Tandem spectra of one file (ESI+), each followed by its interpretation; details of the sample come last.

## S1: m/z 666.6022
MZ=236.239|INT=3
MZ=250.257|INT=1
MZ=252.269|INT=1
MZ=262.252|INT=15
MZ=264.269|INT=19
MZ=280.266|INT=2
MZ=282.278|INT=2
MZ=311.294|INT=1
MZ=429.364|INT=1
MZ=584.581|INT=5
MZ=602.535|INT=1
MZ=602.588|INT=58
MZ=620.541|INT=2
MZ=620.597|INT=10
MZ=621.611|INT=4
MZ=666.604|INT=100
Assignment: Ion formula C41H80NO5+; adduct and structure open. Estimated probability 0.96. Elutes at 8.1 min.
Assigned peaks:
  666.604 = C41H80NO5+ precursor
  620.597 = C40H78NO3+ (CH2O2 lost)
  602.588 = C40H76NO2+ (CH2O2 + H2O lost)
  584.581 = C40H74NO+ (CH6O4 lost)
  282.278 = C18H36NO+
  264.269 = C18H34N+
  262.252 = C18H32N+
  236.239 = C16H30N+

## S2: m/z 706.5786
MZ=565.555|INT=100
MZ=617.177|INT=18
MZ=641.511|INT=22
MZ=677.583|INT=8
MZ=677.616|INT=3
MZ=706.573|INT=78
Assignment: C39H81NO7P+; most likely C39H80NO7P as [M+H]+. No structure assigned. Likely class: Glycerophospholipids. Estimated probability 0.98. Elutes at 7.8 min.
Assigned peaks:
  706.573 = C39H81NO7P+ precursor
  565.555 = C37H73O3+

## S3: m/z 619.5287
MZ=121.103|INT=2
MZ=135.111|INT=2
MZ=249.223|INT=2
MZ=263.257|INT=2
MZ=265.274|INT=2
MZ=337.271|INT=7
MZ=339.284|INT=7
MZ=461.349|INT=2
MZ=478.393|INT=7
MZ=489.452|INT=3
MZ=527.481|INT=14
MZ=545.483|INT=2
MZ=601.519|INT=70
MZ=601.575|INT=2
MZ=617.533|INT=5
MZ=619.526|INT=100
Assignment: C39H71O5+; most likely C39H70O5 as [M+H]+. No structure assigned. Likely class: Glycerolipids. Estimated probability 0.94. Elutes at 7.8 min.
Assigned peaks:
  619.526 = C39H71O5+ precursor
  601.519 = C39H69O4+ (H2O lost)
  527.481 = C36H63O2+ (C3H8O3 lost)
  489.452 = C29H61O5+
  337.271 = C21H37O3+

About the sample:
Source: Mus musculus
Time: 10 months
Treatment: maternal Mediterranean diet plus BPA
Material: plasma
Project: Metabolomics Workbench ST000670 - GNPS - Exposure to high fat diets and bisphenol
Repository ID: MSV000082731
